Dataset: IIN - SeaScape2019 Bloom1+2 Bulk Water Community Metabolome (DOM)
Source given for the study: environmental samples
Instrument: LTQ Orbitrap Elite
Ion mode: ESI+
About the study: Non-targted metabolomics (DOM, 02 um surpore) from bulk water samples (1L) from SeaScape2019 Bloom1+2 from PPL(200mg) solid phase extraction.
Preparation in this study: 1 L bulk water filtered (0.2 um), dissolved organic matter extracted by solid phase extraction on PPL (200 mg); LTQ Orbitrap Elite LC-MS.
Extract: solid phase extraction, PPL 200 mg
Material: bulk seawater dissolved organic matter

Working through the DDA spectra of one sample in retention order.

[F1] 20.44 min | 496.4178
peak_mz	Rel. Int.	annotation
57.0701	24	C4H9+
59.0494	31	C3H7O+
71.0851	100	C5H11+
89.0598	6
97.1005	11	C7H13+
101.0963	4	C6H13O+
111.1170	6	C8H15+
113.1317	10	C8H17+
117.0905	46	C6H13O2+
133.0860	7
154.8732	3
171.1747	4	C11H23O+
233.1750	4
348.2557	5
-> Likely formula C26H54O7 ([M+NH4]+, ion C26H58NO7+). Confidence 0.94.
Candidates for C26H54O7 [M+NH4]+, with the chance of each: CCCCCCCCOCC(C)OCC(C)OCC(C)OCC(C)OCC(C)OCC(C)O (in silico) 0.14; CCCCC(CC)COCC(C)OCC(C)OCC(C)OCC(C)OCC(C)OCC(C)O (in silico) 0.06; CCCCCCCCOC(C)COC(C)COC(C)COC(C)COC(C)COC(C)CO 0.04; not listed 0.76

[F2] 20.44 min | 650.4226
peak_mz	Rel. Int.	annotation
127.1113	45	C8H15O+
153.0904	38	C9H13O2+
155.1061	87	C9H15O2+
193.1210	23	C12H17O2+
213.1261	35	C15H17O+
231.1359	28
249.1475	100	C15H21O3+
273.1846	39	C18H25O2+
291.1952	53	C18H27O3+
349.1994	30	C20H29O5+
385.2342	24
441.3010	53
459.3096	94	C28H43O5+
597.3766	37	C36H53O7+ (loss of 2 H2O + NH3)
-> Likely formula C36H56O9 ([M+NH4]+, ion C36H60NO9+). Confidence 0.94.

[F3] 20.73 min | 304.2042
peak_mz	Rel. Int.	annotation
186.1271	96	C13H16N+
262.2141	2
304.2048	100	C22H26N+ precursor
-> The ion is C22H26N+. Confidence 0.99.

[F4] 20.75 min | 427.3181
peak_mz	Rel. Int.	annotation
109.1007	9	C8H13+
121.1006	9	C9H13+
123.1165	15	C9H15+
147.1171	9	C11H15+
151.1110	8	C10H15O+
163.1111	8	C11H15O+
243.1744	8	C17H23O+
271.2043	8	C19H27O+
351.2670	11	C25H35O+ (loss of C3H8O2)
369.2776	35	C25H37O2+ (loss of C3H6O)
381.3152	8
391.2983	8	C28H39O+ (loss of 2 H2O)
409.3094	35	C28H41O2+ (loss of H2O)
427.3214	100	C28H43O3+ precursor
-> The ion is C28H43O3+. Confidence 1.00.

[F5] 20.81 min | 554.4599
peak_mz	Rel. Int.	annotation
57.0694	25	C4H9+
59.0488	44	C3H7O+
69.0700	5	C5H9+
71.0851	100	C5H11+
83.0854	7	C6H11+
89.0595	7
97.1006	11	C7H13+
111.1169	8	C8H15+
113.1321	24	C8H17+
117.0905	63	C6H13O2+
133.0867	5
135.1012	4	C6H15O3+
171.1738	9	C11H23O+
175.1335	7
-> Likely formula C29H60O8 ([M+NH4]+, ion C29H64NO8+). Confidence 0.98.
Candidates for C29H60O8 [M+NH4]+, with the chance of each: CCCCCCCCOCC(C)OCC(C)OCC(C)OCC(C)OCC(C)OCC(C)OCC(C)O (in silico) 0.14; CCCCC(CC)COCC(C)OCC(C)OCC(C)OCC(C)OCC(C)OCC(C)OCC(C)O (in silico) 0.06; not listed 0.80

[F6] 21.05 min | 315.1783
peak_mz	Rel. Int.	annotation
55.0178	4
69.0331	4
69.0695	16	C5H9+
83.0851	15	C6H11+
93.0693	6	C7H9+
97.0642	5	C6H9O+
107.0849	7	C8H11+
109.1008	4	C8H13+
127.0385	7	C6H7O3+
135.1159	8	C10H15+
153.1269	100	C10H17O+
171.1376	6	C10H19O2+
187.1112	11	C13H15O+
255.0840	6
-> The ion is C16H27O6+. Confidence 0.94.

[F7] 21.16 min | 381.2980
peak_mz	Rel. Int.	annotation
69.0695	27	C5H9+
81.0694	33	C6H9+
83.0852	40	C6H11+
95.0851	64	C7H11+
97.1007	47	C7H13+
109.1008	41	C8H13+
111.1164	22	C8H15+
121.1007	33	C9H13+
123.1164	17	C9H15+
135.1164	37	C10H15+
149.1321	24	C11H17+
247.2414	23	C18H31+
265.2517	46	C18H33O+
381.2993	100	C23H41O4+ precursor
-> The ion is C23H41O4+. Confidence 1.00.

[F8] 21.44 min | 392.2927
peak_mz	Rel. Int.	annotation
149.0228	1
173.1191	2
263.1420	1
280.1684	28	C19H22NO+
336.2308	50	C23H30NO+ (loss of C4H8)
392.2932	100	C27H38NO+ precursor
-> Likely formula C27H37NO ([M+H]+, ion C27H38NO+). Confidence 0.80.

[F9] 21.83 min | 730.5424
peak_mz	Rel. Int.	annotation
60.0440	3
95.0851	3
121.1008	2
135.1163	2
226.2164	2
244.2263	25	C14H30NO2+
280.2988	3
292.2990	36	C20H38N+
310.3095	47	C20H40NO+
328.3198	3
518.4913	11	C34H64NO2+
536.5018	100	C34H66NO3+
-> Likely formula C40H75NO10 ([M+H]+, ion C40H76NO10+). Confidence 0.96.
Candidates for C40H75NO10 [M+H]+, with the chance of each: CCCCCCC=CCCCCCCCCCC(O)C(COC1OC(C(=O)O)C(O)C(O)C1O)NC(=O)C(O)CCCCCCCCCCCC 0.45; not listed 0.55

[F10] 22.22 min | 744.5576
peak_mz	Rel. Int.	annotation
60.0440	2
226.2155	2
244.2262	25	C14H30NO2+
294.3135	3
306.3144	28	C21H40N+
324.3248	42	C21H42NO+
342.3360	4
532.5067	10	C35H66NO2+
550.5172	100	C35H68NO3+
-> Likely formula C41H77NO10 ([M+H]+, ion C41H78NO10+). Likely class: Sphingolipids. Confidence 0.93.
Candidates for C41H77NO10 [M+H]+, with the chance of each: CCCCCCCCCCCCC(O)C(=O)NC(COC1OC(C(=O)O)C(O)C(O)C1O)C(O)CCCCCCCCCC1CC1CCCCCC 0.50; not listed 0.50

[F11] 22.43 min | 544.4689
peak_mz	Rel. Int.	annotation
81.0694	32	C6H9+
95.0851	26	C7H11+
109.1004	21	C8H13+
133.1008	15	C10H13+
145.1005	23	C11H13+
161.1322	15	C12H17+
231.2095	24	C17H27+
252.2313	97	C16H30NO+
257.2253	100	C19H29+
274.2518	49	C19H32N+
275.2354	28	C19H31O+
292.2627	15	C19H34NO+
526.4592	62	C35H60NO2+ (loss of H2O)
544.4715	22	C35H62NO3+ precursor
-> The ion is C35H62NO3+. Confidence 0.97.

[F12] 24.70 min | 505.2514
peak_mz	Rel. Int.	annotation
176.9919	24	C3H7NaO5P+
195.0024	100	C3H9NaO6P+
269.0398	7
311.2572	63	C19H35O3+
351.2493	4	C19H36NaO4+
357.1458	5
413.2057	10	C19H35NaO6P+ (loss of C3H8O3)
431.2186	3
487.2419	3
505.2523	22	C22H43NaO9P+ precursor
-> Lipid LPG 16:1 (C22H43O9P, [M+Na]+); chains and positions are not fixed. Confidence 0.97.

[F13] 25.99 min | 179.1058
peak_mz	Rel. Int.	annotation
107.0853	4	C8H11+ (loss of C3H4O2)
119.0849	11	C9H11+ (loss of C2H4O2)
133.0648	5	C9H9O+ (loss of C2H6O)
133.1006	10	C10H13+ (loss of CH2O2)
137.0594	6	C8H9O2+ (loss of C3H6)
137.0957	6	C9H13O+ (loss of C2H2O)
146.9616	4
151.0750	7	C9H11O2+ (loss of C2H4)
151.1110	8	C10H15O+ (loss of CO)
155.9333	3
155.9746	4
161.0593	7
161.0955	17	C11H13O+ (loss of H2O)
179.1057	100	C11H15O2+ precursor
-> The ion is C11H15O2+. Confidence 1.00.

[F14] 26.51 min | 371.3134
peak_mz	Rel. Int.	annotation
71.0856	8	C5H11+
91.0569	14
101.0591	16	C5H9O2+
111.0436	5	C6H7O2+
129.0540	52	C6H9O3+
147.0647	100	C6H11O4+
193.0494	15
255.0869	8
268.9780	6
285.0089	12
295.1162	21
303.0208	9
325.1457	5
355.0713	10
-> The ion is C22H43O4+. Confidence 0.99.
